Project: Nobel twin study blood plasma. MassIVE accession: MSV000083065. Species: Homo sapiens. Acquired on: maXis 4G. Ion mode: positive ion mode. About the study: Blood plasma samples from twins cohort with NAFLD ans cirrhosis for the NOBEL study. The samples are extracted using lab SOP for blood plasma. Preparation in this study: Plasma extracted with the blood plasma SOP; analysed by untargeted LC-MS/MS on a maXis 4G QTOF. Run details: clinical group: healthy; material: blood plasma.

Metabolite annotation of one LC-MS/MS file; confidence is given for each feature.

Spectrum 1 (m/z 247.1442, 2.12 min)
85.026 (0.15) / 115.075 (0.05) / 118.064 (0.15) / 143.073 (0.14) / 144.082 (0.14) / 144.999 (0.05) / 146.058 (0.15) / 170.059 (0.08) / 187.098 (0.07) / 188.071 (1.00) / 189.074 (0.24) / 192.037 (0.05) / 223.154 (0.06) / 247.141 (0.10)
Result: Composition C14H19N2O2+; not identified further. Confidence 0.99.

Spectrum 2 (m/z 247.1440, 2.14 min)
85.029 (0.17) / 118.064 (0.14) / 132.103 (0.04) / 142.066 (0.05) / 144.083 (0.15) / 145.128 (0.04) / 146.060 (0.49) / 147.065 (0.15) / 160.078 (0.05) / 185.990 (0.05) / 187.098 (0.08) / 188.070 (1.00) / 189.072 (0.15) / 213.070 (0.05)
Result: Composition C14H19N2O2+; not identified further. Class: Indoles and derivatives. Confidence 1.00.

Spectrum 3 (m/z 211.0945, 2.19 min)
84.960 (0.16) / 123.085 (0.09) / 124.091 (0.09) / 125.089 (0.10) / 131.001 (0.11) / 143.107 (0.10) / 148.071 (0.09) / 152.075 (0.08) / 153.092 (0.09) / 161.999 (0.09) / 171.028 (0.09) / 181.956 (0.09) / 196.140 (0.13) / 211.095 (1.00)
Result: Unassigned.

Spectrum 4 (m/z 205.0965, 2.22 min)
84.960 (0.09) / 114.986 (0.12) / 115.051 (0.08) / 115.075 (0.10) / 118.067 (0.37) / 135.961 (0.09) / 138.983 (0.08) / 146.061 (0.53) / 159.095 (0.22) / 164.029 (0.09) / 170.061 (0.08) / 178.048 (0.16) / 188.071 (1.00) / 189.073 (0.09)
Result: Composition C11H13N2O2+; not identified further. Confidence 0.94.
Chance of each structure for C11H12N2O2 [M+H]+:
- Tryptophan, NC(Cc1c[nH]c2ccccc12)C(=O)O, p=0.26
- not listed, p=0.74

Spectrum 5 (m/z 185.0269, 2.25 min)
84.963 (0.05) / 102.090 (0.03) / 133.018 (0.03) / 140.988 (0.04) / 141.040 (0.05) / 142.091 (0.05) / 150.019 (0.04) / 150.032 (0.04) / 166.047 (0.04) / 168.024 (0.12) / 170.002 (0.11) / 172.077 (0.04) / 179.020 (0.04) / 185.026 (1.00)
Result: Not annotated.

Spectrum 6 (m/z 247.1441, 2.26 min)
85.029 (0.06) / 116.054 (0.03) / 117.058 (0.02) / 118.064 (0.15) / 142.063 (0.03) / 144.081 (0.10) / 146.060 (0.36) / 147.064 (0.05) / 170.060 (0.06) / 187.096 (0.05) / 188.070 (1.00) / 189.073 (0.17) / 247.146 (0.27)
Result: Composition C14H19N2O2+; not identified further. Class: Carboxylic acids and derivatives. Confidence 1.00.

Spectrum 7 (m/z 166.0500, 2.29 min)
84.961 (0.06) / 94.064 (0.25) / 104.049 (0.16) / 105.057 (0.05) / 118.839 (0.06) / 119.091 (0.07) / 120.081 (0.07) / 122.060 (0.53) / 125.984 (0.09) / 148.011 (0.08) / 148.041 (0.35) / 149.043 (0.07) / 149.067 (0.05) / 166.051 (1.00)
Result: Ion C8H8NO3+, likely [M+H]+ of C8H7NO3; structure open. Confidence 0.97.

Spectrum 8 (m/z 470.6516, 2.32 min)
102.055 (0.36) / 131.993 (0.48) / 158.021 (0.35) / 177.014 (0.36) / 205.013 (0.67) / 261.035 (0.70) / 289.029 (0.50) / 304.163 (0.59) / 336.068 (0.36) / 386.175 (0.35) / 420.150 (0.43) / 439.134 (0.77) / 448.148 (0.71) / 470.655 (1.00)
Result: Not annotated.

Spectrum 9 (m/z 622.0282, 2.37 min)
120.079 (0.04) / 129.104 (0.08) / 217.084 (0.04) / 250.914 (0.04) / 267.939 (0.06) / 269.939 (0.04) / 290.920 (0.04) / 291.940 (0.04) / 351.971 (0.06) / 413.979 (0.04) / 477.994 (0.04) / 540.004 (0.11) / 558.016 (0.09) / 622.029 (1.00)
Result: Unassigned.

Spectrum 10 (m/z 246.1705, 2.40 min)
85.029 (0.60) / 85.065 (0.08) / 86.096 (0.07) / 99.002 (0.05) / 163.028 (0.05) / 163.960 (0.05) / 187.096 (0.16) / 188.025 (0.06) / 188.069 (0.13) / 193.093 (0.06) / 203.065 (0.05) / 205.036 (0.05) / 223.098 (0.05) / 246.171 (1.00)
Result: Composition C12H24NO4+; not identified further. Confidence 0.98.

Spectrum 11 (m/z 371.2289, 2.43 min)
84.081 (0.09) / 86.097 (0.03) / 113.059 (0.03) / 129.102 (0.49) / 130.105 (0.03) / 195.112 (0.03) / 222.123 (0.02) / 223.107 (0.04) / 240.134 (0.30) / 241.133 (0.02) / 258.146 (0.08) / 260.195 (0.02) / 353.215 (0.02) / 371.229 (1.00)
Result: Composition C17H31N4O5+; not identified further. Confidence 1.00.
Chance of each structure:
- Glu-Lys-Leu, CC(C)CC(NC(=O)C(CCCCN)NC(=O)C(N)CCC(=O)O)C(=O)O as [M+H-H2O]+, p=0.06
- CC(C)CC(NC(=O)C(CCCCN)NC(=O)C1CCC(=O)N1)C(=O)O as [M+H]+ (in silico), p=0.04
- Glu-Lys-Ile, CCC(C)C(NC(=O)C(CCCCN)NC(=O)C(N)CCC(=O)O)C(=O)O as [M+H-H2O]+, p=0.04
- not listed, p=0.86

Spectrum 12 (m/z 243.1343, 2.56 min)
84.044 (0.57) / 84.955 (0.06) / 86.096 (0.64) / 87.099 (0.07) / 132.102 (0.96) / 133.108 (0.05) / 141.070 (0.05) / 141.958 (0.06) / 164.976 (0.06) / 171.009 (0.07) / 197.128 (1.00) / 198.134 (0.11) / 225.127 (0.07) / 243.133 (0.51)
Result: Composition C11H19N2O4+; not identified further. Class: Carboxylic acids and derivatives. Confidence 1.00.
Chance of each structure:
- Pyroglutamylleucine, CC(C)CC(NC(=O)C1CCC(=O)N1)C(=O)O as [M+H]+, p=0.22
- CC(C)CC1NC(=O)C(CCC(=O)O)NC1=O as [M+H]+, p=0.11
- Glu-Leu, CC(C)CC(NC(=O)C(N)CCC(=O)O)C(=O)O as [M+H-H2O]+, p=0.06
- PyroglutamylIsoleucine, CCC(C)C(NC(=O)C1CCC(=O)N1)C(=O)O as [M+H]+, p=0.04
- not listed, p=0.57

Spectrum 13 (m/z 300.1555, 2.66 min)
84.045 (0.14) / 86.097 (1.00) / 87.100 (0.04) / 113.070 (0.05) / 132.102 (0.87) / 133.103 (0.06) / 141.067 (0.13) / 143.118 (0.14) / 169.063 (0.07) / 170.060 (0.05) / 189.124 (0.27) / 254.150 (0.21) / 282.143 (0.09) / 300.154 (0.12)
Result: Peaks explained: 254.150 C12H20N3O3+, 189.124 C8H17N2O3+, 132.102 C6H14NO2+, 86.097 C5H12N+. Composition C13H22N3O5+; not identified further. Confidence 1.00.

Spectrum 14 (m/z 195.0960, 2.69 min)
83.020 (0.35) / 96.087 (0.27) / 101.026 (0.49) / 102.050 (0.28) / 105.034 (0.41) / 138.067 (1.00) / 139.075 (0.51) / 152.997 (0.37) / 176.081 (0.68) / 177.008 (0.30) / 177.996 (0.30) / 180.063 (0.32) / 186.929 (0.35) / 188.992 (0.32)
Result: Unknown.

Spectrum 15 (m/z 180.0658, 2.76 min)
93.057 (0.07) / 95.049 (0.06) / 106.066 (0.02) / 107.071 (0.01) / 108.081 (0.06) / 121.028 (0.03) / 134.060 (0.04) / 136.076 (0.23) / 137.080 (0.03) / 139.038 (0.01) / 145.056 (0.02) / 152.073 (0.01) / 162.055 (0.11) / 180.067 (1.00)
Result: Composition C9H10NO3+; not identified further. Confidence 1.00.

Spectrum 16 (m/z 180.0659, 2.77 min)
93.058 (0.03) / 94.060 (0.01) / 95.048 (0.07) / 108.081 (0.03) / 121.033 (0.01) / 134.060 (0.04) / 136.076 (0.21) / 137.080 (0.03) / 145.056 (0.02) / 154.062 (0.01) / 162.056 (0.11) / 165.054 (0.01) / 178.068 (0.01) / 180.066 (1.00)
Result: Ion C9H10NO3+, likely [M+H]+ of C9H9NO3; structure open. Confidence 0.94.
Chance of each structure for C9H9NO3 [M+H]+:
- 4-[formyl(methyl)amino]benzoic acid, CN(C=O)c1ccc(C(=O)O)cc1, p=0.40
- 4-Acetamidobenzoic acid, CC(=O)Nc1ccc(C(=O)O)cc1, p=0.06
- 3-(4-formyl-1-methylpyrrol-2-yl)prop-2-enoic acid, Cn1cc(C=O)cc1C=CC(=O)O, p=0.04
- not listed, p=0.50

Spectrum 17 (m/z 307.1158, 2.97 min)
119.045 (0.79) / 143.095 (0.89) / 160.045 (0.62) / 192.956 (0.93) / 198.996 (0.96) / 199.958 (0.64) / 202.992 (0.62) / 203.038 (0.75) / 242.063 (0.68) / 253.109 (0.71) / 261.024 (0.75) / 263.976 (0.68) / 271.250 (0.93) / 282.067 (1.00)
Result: No annotation.

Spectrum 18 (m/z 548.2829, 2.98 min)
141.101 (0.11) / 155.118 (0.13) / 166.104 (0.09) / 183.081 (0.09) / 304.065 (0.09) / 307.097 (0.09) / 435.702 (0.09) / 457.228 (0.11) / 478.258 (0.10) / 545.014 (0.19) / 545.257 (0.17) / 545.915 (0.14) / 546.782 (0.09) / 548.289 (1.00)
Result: Unknown.

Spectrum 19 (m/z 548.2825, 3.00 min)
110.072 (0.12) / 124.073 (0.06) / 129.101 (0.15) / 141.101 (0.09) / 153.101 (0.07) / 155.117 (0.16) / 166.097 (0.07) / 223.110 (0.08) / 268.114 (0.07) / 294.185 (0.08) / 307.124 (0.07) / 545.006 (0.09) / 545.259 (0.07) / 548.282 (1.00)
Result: Unknown.

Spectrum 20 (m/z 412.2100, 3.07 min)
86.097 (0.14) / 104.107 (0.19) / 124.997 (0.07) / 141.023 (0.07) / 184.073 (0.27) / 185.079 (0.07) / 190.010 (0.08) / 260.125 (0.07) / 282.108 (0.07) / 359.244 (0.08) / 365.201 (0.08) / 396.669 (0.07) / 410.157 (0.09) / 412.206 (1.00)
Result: Unknown.

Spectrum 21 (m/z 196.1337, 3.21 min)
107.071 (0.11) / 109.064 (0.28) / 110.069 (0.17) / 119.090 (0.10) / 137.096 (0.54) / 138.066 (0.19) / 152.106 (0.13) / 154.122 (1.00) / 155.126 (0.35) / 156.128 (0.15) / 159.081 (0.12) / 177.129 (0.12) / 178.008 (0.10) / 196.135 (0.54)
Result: Composition C11H18NO2+; not identified further. Confidence 0.95.

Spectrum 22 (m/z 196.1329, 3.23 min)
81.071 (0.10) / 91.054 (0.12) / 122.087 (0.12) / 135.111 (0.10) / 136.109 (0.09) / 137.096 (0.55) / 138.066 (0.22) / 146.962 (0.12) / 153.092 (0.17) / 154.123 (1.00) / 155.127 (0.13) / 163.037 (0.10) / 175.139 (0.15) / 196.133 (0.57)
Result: Composition C11H18NO2+; not identified further. Confidence 0.98.

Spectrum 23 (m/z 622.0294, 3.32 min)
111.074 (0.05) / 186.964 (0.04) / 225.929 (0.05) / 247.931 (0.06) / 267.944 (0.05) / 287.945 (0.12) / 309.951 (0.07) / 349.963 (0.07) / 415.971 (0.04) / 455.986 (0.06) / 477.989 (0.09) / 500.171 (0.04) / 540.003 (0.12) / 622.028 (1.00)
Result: No annotation.

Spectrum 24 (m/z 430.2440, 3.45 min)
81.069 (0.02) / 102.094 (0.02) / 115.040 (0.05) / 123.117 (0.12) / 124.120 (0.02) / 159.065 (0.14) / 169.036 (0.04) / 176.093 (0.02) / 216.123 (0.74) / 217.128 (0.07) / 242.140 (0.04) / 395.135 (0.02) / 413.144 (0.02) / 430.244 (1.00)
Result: Fragment formulas: 216.123 C10H18NO4+, 159.065 C7H11O4+, 123.117 C9H15+, 115.040 C5H7O3+. Ion C21H36NO8+, likely [M+H]+ of C21H35NO8; structure open. Class: Carboxylic acids and derivatives. Confidence 0.98.
Chance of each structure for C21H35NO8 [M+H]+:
- COC(=O)CCC(=O)OCCN1C(C)(C)CC(OC(=O)CCC(=O)OC)CC1(C)C, p=0.55
- not listed, p=0.45

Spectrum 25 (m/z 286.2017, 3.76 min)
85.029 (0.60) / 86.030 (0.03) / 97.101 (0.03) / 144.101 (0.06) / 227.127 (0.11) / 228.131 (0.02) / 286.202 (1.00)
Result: Assigned ions: 227.127 C12H19O4+, 144.101 C7H14NO2+, 85.029 C4H5O2+. Composition C15H28NO4+; not identified further. Class: Fatty Acyls. Confidence 1.00.

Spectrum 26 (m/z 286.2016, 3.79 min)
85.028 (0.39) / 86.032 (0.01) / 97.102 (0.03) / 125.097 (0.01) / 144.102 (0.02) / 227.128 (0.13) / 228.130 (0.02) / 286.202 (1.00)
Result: Peaks explained: 227.128 C12H19O4+, 144.102 C7H14NO2+, 97.102 C7H13+, 85.028 C4H5O2+. Composition C15H28NO4+; not identified further. Class: Fatty Acyls. Confidence 1.00.

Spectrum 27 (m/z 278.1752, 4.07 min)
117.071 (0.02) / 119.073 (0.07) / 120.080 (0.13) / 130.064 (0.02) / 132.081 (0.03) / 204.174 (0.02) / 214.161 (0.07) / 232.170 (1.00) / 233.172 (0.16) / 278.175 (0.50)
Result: Main product ions: 232.170 C15H22NO+, 120.080 C8H10N+. Ion C16H24NO3+, likely [M+H]+ of C16H23NO3; structure open. Class: Carboxylic acids and derivatives. Confidence 0.98.
Chance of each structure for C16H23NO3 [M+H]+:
- CCCCCC(=O)CNC(Cc1ccccc1)C(=O)O (in silico), p=0.18
- not listed, p=0.82

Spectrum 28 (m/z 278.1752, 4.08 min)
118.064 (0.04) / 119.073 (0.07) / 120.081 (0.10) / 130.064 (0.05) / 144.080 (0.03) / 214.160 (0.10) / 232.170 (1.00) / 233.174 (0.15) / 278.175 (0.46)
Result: Assigned ions: 232.170 C15H22NO+, 214.160 C15H20N+, 120.081 C8H10N+. Ion C16H24NO3+, likely [M+H]+ of C16H23NO3; structure open. Class: Carboxylic acids and derivatives. Confidence 0.98.
Chance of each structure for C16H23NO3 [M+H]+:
- CCCCCC(=O)CNC(Cc1ccccc1)C(=O)O (in silico), p=0.18
- not listed, p=0.82

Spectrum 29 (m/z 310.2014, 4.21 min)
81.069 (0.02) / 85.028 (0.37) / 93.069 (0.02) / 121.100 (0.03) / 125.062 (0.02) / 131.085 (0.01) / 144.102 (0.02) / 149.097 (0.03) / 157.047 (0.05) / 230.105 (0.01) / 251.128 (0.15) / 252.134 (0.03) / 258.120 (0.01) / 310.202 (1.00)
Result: Lipid: CAR 10:3 (C17H27NO4, [M+H]+).

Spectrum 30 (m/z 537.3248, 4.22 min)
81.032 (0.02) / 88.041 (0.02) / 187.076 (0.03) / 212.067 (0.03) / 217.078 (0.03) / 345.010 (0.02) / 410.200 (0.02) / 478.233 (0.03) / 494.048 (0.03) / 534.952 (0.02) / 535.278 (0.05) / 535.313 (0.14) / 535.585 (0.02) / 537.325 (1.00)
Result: No annotation.
